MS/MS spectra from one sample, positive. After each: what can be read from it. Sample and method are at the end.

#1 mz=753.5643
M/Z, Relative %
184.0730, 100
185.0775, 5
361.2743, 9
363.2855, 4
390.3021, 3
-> No confident match or formula. Eluted at 9.9 min.

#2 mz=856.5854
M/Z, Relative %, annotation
86.0940, 6, 
95.0859, 9, C7H11+
146.9827, 11, 
184.0732, 100, 
185.0856, 6, 
207.9960, 5, 
283.0076, 10, 
283.9997, 9, 
305.9733, 14, 
306.9802, 9, 
307.9660, 5, 
313.2679, 9, 
599.5004, 7, 
672.5164, 7, 
673.5171, 10, 
674.5289, 4, 
794.4901, 4, 
795.4867, 8, 
797.5091, 10, C47H74O8P+ loss of C3H9N
798.4300, 5, 
854.4458, 6, 
856.5908, 11, C50H83NO8P+ precursor
-> C50H83NO8P+; most likely C50H82NO8P as [M+H]+. No structure assigned. Likely class: Glycerophospholipids. Confidence 1.00. Eluted at 8.7 min.

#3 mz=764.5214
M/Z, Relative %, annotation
157.1008, 4, 
184.0731, 100, 
185.0722, 7, 
341.2955, 5, 
405.2946, 4, 
577.5121, 4, 
623.5042, 14, C41H67O4+
624.5048, 7, 
625.5133, 7, 
626.5235, 4, 
627.5323, 13, C41H71O4+
709.5066, 4, 
-> Composition C43H75NO8P+; not identified further. Likely class: Glycerophospholipids. Confidence 0.99. Eluted at 8.4 min.

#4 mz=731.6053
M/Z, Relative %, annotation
184.0732, 100, 
185.0755, 6, 
252.2644, 4, 
264.2678, 19, C18H34N+
265.2550, 6, 
272.2539, 7, 
282.2788, 50, C18H36NO+
283.2820, 6, 
300.2896, 15, C18H38NO2+
318.2951, 5, 
518.5004, 5, 
536.5028, 11, C34H66NO3+
537.5075, 4, 
554.5138, 63, 
555.5179, 15, 
572.5240, 23, 
573.5272, 5, 
-> [M+H]+ of SM 36:1;O2, C41H83N2O6P (rule-based lipid annotation). Sum composition; the individual chains are not resolved. Eluted at 9.9 min.

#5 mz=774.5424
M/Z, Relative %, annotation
124.9918, 6, 
129.0719, 6, 
131.0858, 6, C10H11+
135.0732, 6, 
135.1178, 9, 
137.1298, 6, 
149.0037, 6, 
161.1342, 6, 
164.0104, 6, C4H7NO4P+
171.1158, 6, C13H15+
184.0733, 100, 
185.0764, 7, 
189.1325, 5, 
280.2780, 6, 
310.3130, 7, 
354.2612, 6, 
361.2827, 6, 
385.2740, 46, C25H37O3+
386.2772, 10, 
390.2850, 6, 
635.5370, 10, C43H71O3+
774.5466, 6, C45H77NO7P+ precursor
-> Composition C45H77NO7P+; not identified further. Likely class: Glycerophospholipids. Confidence 0.91. Eluted at 9.6 min.

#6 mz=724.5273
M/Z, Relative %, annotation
107.0847, 13, C8H11+
133.1016, 13, C10H13+
146.9817, 53, 
184.0730, 100, 
185.0768, 15, 
191.1770, 7, 
203.1807, 14, 
269.2245, 11, 
279.2699, 18, 
330.2797, 7, C22H36NO+
361.2760, 95, C26H35N+•
362.2797, 24, 
363.2905, 17, C23H39O3+
364.2624, 38, 
365.3021, 10, 
438.2961, 7, C21H45NO6P+
521.4516, 13, 
542.4985, 14, 
543.4386, 24, C35H59O4+
583.5081, 9, C39H67O3+
667.4254, 16, 
669.4453, 8, 
-> Composition C41H75NO7P+; not identified further. Likely class: Glycerophospholipids. Confidence 1.00. Eluted at 8.8 min.

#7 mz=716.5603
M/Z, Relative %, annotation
107.0859, 7, C8H11+
135.1161, 6, C10H15+
166.1642, 5, 
184.0739, 86, 
252.2712, 23, 
253.2733, 14, 
264.2674, 100, C18H34N+
265.2716, 22, 
272.2502, 9, 
273.2641, 6, 
282.2814, 13, 
312.2510, 5, 
313.2644, 6, 
506.4852, 12, 
518.4967, 28, 
519.5128, 15, C35H67O2+
520.4931, 6, 
536.5094, 15, 
575.4727, 10, 
575.5127, 20, 
576.5018, 8, 
577.5201, 11, C37H69O4+
-> Lipid: PC O-32:2 (C40H78NO7P, [M+H]+). Sum composition; the individual chains are not resolved. Eluted at 10.2 min.

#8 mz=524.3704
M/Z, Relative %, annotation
98.9836, 6, H4O4P+
104.1062, 20, C5H14NO+
125.0014, 7, 
184.0726, 100, 
185.0822, 8, 
258.1122, 5, 
341.3053, 13, C21H41O3+
524.3721, 5, C26H55NO7P+ precursor
-> Fragments are those of a lysophosphatidylcholine. Mass fits LPC 18:0, C26H54NO7P, as [M+H]+. The spectrum gives chain length, not branching or attachment site. Eluted at 7.8 min.

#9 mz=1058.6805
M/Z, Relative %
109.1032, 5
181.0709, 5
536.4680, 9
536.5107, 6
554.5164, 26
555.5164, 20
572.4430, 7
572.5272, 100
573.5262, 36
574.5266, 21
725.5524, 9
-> Unknown. Eluted at 9.0 min.

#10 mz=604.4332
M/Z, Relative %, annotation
97.1014, 5, C7H13+
104.1082, 32, 
105.1153, 4, 
184.0743, 100, 
185.0739, 6, 
207.9995, 4, 
212.1481, 3, 
258.1215, 4, 
259.1123, 4, 
604.4265, 11, C32H63NO7P+ precursor
-> [M+H]+ of LPC 24:2, C32H62NO7P (rule-based lipid annotation). Eluted at 8.5 min.

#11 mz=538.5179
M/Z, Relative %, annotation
124.1139, 4, 
176.0659, 4, 
252.2165, 5, 
252.2663, 13, 
264.2278, 9, 
264.2680, 100, C18H34N+
265.2743, 16, 
282.2789, 17, C18H36NO+
283.2805, 6, 
298.3405, 4, 
300.2785, 4, 
454.9903, 3, 
-> ceramide; Cer 18:1;O2/16:0; C34H67NO3; [M+H]+. Eluted at 11.8 min.

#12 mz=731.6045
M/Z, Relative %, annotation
184.0739, 100, 
185.0758, 7, 
264.2679, 11, C18H34N+
265.2556, 7, 
272.2558, 8, 
282.2809, 28, 
300.2894, 13, C18H38NO2+
536.5054, 12, C34H66NO3+
554.5146, 42, 
555.5190, 14, 
572.5292, 15, 
573.5323, 5, 
-> Lipid: SM 36:1;O2 (C41H83N2O6P, [M+H]+). Eluted at 9.8 min.

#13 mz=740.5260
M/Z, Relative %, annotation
91.0451, 3, 
95.0867, 5, 
97.1000, 3, 
109.1043, 4, 
119.0859, 4, 
131.0920, 4, 
135.1152, 6, 
146.9834, 12, C4H4O4P+
164.0130, 5, 
184.0736, 100, 
185.0739, 5, 
203.1772, 5, 
204.1860, 5, 
221.2258, 5, C16H29+
239.2370, 4, C16H31O+
245.2258, 5, C18H29+
313.2712, 9, 
599.5044, 19, C39H67O4+
600.5010, 9, 
601.5057, 14, 
602.5336, 4, 
603.5381, 12, 
-> Composition C41H75NO8P+; not identified further. Likely class: Glycerophospholipids. Confidence 1.00. Eluted at 9.0 min.

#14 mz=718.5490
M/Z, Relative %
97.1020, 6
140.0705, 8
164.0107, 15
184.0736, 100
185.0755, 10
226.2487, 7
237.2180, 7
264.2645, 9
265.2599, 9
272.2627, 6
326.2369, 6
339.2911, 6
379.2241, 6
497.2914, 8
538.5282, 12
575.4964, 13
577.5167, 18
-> Unassigned. Eluted at 10.6 min.

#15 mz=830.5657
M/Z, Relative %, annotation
146.9819, 15, C2H5NaO4P+
184.0732, 100, 
185.0792, 5, 
645.4821, 11, C34H71NaO7P+
646.4883, 6, 
647.5042, 6, C43H67O4+
648.5021, 4, 
649.5225, 6, 
769.4843, 7, 
770.4916, 4, 
771.4943, 5, C43H73NaO8P+ loss of C3H9N
773.5032, 3, 
828.5566, 9, 
830.5716, 7, C46H82NNaO8P+ precursor
-> Composition C46H82NNaO8P+; not identified further. Likely class: Glycerophospholipids. Confidence 0.94. Eluted at 8.5 min.

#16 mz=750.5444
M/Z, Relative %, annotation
86.0985, 5, 
129.0566, 6, 
146.9830, 18, 
147.1181, 6, 
159.1181, 8, 
164.0073, 6, 
175.1465, 6, 
184.0747, 100, 
203.1790, 9, C15H23+
225.2640, 6, 
245.2189, 6, 
354.2815, 6, 
361.2723, 56, C23H37O3+
362.2823, 10, C19H41NO3P+
387.2910, 11, 
389.2964, 10, 
390.2773, 8, C20H41NO4P+
547.4617, 7, 
549.5039, 7, C39H65O+
569.4657, 9, 
571.4736, 10, C37H63O4+
609.5248, 17, C41H69O3+
-> Composition C43H77NO7P+; not identified further. Likely class: Glycerophospholipids. Confidence 0.99. Eluted at 8.9 min.

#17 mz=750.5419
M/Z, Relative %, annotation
95.0859, 10, C7H11+
105.0722, 5, 
107.0865, 6, 
121.0990, 6, 
131.0842, 7, 
135.1184, 6, 
146.9835, 10, C4H4O4P+
159.1152, 5, 
164.0130, 5, 
184.0728, 100, 
185.0704, 10, 
189.1607, 5, 
203.1776, 6, 
305.2691, 5, C17H37O4+
361.2771, 38, C26H35N+•
364.2657, 7, 
385.2736, 12, C25H37O3+
387.2926, 11, C28H37N+•
390.2768, 14, C20H41NO4P+
484.2901, 5, 
569.4478, 5, 
609.5123, 7, 
-> Composition C43H77NO7P+; not identified further. Likely class: Glycerophospholipids. Confidence 0.99. Eluted at 9.1 min.

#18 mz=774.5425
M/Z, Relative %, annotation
107.0897, 7, 
119.0892, 8, 
123.0912, 6, 
131.0857, 11, C10H11+
161.1335, 8, 
184.0737, 100, 
185.0764, 17, 
186.0713, 9, 
187.1483, 6, C14H19+
292.2977, 6, 
384.2801, 7, 
385.2756, 41, C28H35N+•
386.2873, 8, 
389.3017, 7, 
390.2673, 14, 
573.4769, 6, 
617.4787, 6, 
631.5117, 14, 
633.5192, 9, 
635.5384, 6, C43H71O3+
728.4477, 7, 
729.4703, 10, 
-> Composition C45H77NO7P+; not identified further. Likely class: Glycerophospholipids. Confidence 0.97. Eluted at 9.4 min.

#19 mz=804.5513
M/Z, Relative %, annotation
146.9811, 43, C2H5NaO4P+
184.0725, 100, 
221.1285, 6, 
400.7162, 4, 
521.0456, 4, 
559.5214, 5, 
599.4942, 8, 
600.5402, 5, 
621.4807, 30, 
622.4883, 13, 
623.5018, 14, 
624.5204, 8, 
745.1591, 4, 
745.4821, 16, 
746.4882, 24, C41H72NaO8P+•
747.4974, 13, 
804.5452, 23, C44H80NNaO8P+ precursor
-> Composition C44H80NNaO8P+; not identified further. Likely class: Glycerophospholipids. Confidence 0.98. Eluted at 10.7 min.

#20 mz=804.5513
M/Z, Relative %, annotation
86.0932, 4, 
146.9822, 27, 
184.0736, 100, 
185.0783, 4, 
599.4988, 4, 
621.4838, 16, C34H70O7P+
622.4814, 7, 
623.4774, 5, C37H68O5P+
745.4784, 13, C43H70O8P+ loss of C3H9N
746.4839, 3, 
804.5486, 12, C46H79NO8P+ precursor
-> Lipid PC 38:7 (C46H78NO8P, [M+H]+); chains and positions are not fixed. Confidence 0.93. Eluted at 13.2 min.

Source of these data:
Organism: Mus musculus
Instrument: maXis
Background: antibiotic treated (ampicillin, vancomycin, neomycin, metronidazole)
Health: healthy
Extract: methanol-water (7:3)
Material: colon
Treatment: gavage of Glycocholic acid
Method: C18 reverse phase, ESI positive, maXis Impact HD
Project: Antibiotic Mice All Tissue
